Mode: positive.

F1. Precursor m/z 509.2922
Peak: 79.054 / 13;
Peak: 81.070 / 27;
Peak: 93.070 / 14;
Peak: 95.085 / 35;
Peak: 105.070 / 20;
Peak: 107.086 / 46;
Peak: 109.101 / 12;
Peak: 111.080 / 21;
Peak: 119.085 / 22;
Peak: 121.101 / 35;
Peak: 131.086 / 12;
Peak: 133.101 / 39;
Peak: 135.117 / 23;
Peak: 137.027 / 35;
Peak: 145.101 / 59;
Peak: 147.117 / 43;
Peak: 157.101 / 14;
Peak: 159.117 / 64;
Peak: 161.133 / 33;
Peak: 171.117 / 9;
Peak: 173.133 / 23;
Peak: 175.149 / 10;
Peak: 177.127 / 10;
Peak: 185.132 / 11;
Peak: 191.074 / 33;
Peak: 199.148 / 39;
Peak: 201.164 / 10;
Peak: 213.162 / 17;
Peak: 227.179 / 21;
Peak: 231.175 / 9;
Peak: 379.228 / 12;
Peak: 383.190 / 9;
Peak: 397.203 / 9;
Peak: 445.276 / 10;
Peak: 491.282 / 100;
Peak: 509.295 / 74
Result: Tentative composition C28H45O6S+. Class: Steroids and steroid derivatives. Retention 4.8 min.
Assigned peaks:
- m/z 79.054 C6H7+
- m/z 81.070 C6H9+
- m/z 93.070 C7H9+
- m/z 95.085 C7H11+
- m/z 105.070 C8H9+
- m/z 107.086 C8H11+
- m/z 109.101 C8H13+
- m/z 111.080 C7H11O+
- m/z 119.085 C9H11+
- m/z 121.101 C9H13+
- m/z 131.086 C10H11+
- m/z 133.101 C10H13+
- m/z 135.117 C10H15+
- m/z 137.027 C4H9O3S+
- m/z 145.101 C11H13+
- m/z 147.117 C11H15+
- m/z 157.101 C12H13+
- m/z 159.117 C12H15+
- m/z 161.133 C12H17+
- m/z 171.117 C13H15+
- m/z 173.133 C13H17+
- m/z 175.149 C13H19+
- m/z 177.127 C12H17O+
- m/z 185.132 C14H17+
- m/z 191.074 C8H15O3S+
- m/z 199.148 C15H19+
- m/z 201.164 C15H21+
- m/z 227.179 C17H23+
- m/z 231.175 C16H23O+
- m/z 397.203 C21H33O5S+ loss of C7H12O
- m/z 445.276 C27H41O3S+ loss of CH2O2 + H2O
- m/z 491.282 C28H43O5S+ loss of H2O
- m/z 509.295 C28H45O6S+ precursor

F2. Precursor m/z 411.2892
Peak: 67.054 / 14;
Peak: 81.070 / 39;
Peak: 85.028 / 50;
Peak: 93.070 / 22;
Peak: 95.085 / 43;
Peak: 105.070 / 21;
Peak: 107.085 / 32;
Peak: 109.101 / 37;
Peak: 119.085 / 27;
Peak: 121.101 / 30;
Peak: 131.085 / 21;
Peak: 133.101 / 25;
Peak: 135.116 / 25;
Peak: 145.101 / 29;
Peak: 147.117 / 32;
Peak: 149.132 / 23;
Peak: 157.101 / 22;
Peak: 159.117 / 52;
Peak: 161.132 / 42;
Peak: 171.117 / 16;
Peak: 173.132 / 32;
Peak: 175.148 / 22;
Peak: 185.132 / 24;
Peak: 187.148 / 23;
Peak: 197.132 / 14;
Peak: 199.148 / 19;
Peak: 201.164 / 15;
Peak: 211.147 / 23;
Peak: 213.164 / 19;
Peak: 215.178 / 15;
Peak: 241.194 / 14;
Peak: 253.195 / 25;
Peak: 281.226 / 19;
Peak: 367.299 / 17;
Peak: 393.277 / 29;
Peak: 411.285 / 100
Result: Unknown. Retention 4.9 min.

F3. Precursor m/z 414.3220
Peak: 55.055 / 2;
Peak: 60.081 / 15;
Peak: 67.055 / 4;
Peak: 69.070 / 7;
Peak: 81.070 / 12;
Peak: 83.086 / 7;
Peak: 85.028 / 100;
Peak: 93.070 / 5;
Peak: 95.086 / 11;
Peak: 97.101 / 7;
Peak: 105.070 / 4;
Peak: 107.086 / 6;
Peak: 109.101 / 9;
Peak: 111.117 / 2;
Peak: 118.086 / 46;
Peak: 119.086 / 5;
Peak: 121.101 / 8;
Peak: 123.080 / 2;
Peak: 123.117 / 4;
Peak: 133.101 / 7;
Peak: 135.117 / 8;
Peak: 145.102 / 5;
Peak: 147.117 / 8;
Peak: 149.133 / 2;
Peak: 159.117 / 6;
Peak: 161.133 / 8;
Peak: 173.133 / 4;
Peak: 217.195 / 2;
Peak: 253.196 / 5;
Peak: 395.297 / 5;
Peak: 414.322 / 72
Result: Lipid: CAR 16:1;O (C23H43NO5, [M+H]+). Retention 4.8 min.
Assigned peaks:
- m/z 60.081 C3H10N+
- m/z 67.055 C5H7+
- m/z 69.070 C5H9+
- m/z 81.070 C6H9+
- m/z 83.086 C6H11+
- m/z 85.028 C4H5O2+
- m/z 93.070 C7H9+
- m/z 95.086 C7H11+
- m/z 97.101 C7H13+
- m/z 105.070 C8H9+
- m/z 107.086 C8H11+
- m/z 109.101 C8H13+
- m/z 118.086 C5H12NO2+
- m/z 119.086 C9H11+
- m/z 121.101 C9H13+
- m/z 123.117 C9H15+
- m/z 133.101 C10H13+
- m/z 135.117 C10H15+
- m/z 145.102 C11H13+
- m/z 147.117 C11H15+
- m/z 159.117 C12H15+
- m/z 161.133 C12H17+
- m/z 173.133 C13H17+
- m/z 414.322 C23H44NO5+ precursor

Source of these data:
Sample origin: Mus musculus
Instrument: Q Exactive
Treatment: MV
Strain: C57BL/6N
Latitude and longitude as deposited: 42.06 N, 87.67 W
Time: necropsy
Method: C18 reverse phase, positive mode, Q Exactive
Extract: methanol-water (1:1)
Sleep: sleep deprivation
Material: stool
Data set: ONR Primary - Stool
Repository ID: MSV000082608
